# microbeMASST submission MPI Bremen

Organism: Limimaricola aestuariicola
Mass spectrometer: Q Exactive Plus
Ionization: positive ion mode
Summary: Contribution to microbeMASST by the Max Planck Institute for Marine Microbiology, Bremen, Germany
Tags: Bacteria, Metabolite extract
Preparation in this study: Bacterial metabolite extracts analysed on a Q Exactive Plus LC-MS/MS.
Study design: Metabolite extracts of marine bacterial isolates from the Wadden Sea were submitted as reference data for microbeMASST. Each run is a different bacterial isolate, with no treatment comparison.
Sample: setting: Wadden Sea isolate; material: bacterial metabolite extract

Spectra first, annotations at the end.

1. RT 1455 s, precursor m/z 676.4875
strong (>30%): 184.073 [C5H15NO4P+]
medium (5-30%): 81.070 [C6H9+] 95.086 [C7H11+] 109.101 [C8H13+] 535.470 [C34H63O4+] 676.491 [C36H71NO8P+ precursor]
weak (<5%): 57.071 [C4H9+] 69.070 [C5H9+] 71.086 [C5H11+] 83.086 [C6H11+] 86.097 [C5H12N+] 97.101 [C7H13+]
2. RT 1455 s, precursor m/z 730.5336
strong (>30%): 58.066 [C3H8N+] 81.070 [C6H9+] 95.086 [C7H11+] 575.501 [C37H67O4+]
medium (5-30%): 55.055 [C4H7+] 57.070 [C4H9+] 67.055 [C5H7+] 69.070 [C5H9+] 83.086 [C6H11+] 93.070 [C7H9+] 97.101 [C7H13+] 107.085 [C8H11+] 109.101 [C8H13+] 111.117 [C8H15+] 121.101 [C9H13+] 123.117 [C9H15+] 135.116 [C10H15+] 137.132 [C10H17+] 149.132 [C11H17+] 184.073 [C5H15NO4P+] 219.210 [C16H27+] 237.220 [C16H29O+] 265.252 [C18H33O+]
weak (<5%): 247.241 [C18H31+]
3. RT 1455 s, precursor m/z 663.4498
strong (>30%): 495.264 [C30H40O4P+]
medium (5-30%): 439.201 [C26H32O4P+] 551.326 [C34H48O4P+]
4. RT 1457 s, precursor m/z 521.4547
strong (>30%): 57.070 [C4H9+] 67.055 [C5H7+] 69.070 [C5H9+] 71.086 [C5H11+] 81.070 [C6H9+] 83.086 [C6H11+] 95.086 [C7H11+] 97.101 [C7H13+] 109.101 [C8H13+] 121.101 [C9H13+] 123.117 [C9H15+] 135.116 [C10H15+]
medium (5-30%): 55.055 [C4H7+] 79.055 [C6H7+] 85.065 [C5H9O+] 85.101 [C6H13+] 93.070 [C7H9+] 97.065 [C6H9O+] 107.085 [C8H11+] 111.117 [C8H15+] 137.132 [C10H17+] 147.116 [C11H15+] 149.132 [C11H17+] 521.461 [C33H61O4+ precursor]
weak (<5%): 99.080 [C6H11O+]
5. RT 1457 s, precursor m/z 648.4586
strong (>30%): 58.066 [C3H8N+] 109.101 [C8H13+] 184.073 [C5H15NO4P+] 493.387 [C30H53O5+] 536.335 [C26H51NO8P+]
medium (5-30%): 67.055 [C5H7+] 69.070 [C5H9+] 81.070 [C6H9+] 83.086 [C6H11+] 85.065 [C5H9O+] 95.086 [C7H11+] 97.101 [C7H13+] 121.101 [C9H13+] 123.116 [C9H15+] 135.116 [C10H15+] 147.116 [C11H15+] 155.106 [C9H15O2+] 173.116 [C9H17O3+] 228.195 [C13H26NO2+] 237.220 [C16H29O+] 454.388 [C27H52NO4+] 480.273 [C22H43NO8P+] 535.333 592.398 [C30H59NO8P+ (C4H8 lost)]
weak (<5%): 149.132 [C11H17+] 165.127 [C11H17O+] 244.226 [C14H30NO2+] 265.252 [C18H33O+]

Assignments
1 (676.4875): Ion formula C36H71NO8P+; adduct and structure open.
2 (730.5336): Likely formula C40H76NO8P ([M+H]+, ion C40H77NO8P+).
Candidates for C40H76NO8P [M+H]+, with the chance of each: PE-NMe(18:1(11Z)/16:1(9Z)), CCCCCCC=CCCCCCCCCCC(=O)OCC(COP(=O)(O)OCCNC)OC(=O)CCCCCCCC=CCCCCCC: 17%; PE-NMe(16:1(9Z)/18:1(9Z)), CCCCCCC=CCCCCCCCC(=O)OCC(COP(=O)(O)OCCNC)OC(=O)CCCCCCCC=CCCCCCCCC: 15%; none of these: 68%
3 (663.4498): Tris(2,4-di-tert-butylphenyl)phosphate, C42H63O4P, [M+H]+, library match (level 2). SMILES CC(C)(C)c1ccc(OP(=O)(Oc2ccc(C(C)(C)C)cc2C(C)(C)C)Oc2ccc(C(C)(C)C)cc2C(C)(C)C)c(C(C)(C)C)c1 Isomers are not excluded.
4 (521.4547): Ion formula C33H61O4+; adduct and structure open. Class: Glycerolipids.
5 (648.4586): Lipid: PC 26:1 (C34H66NO8P, [M+H]+). Sum composition; the individual chains are not resolved.
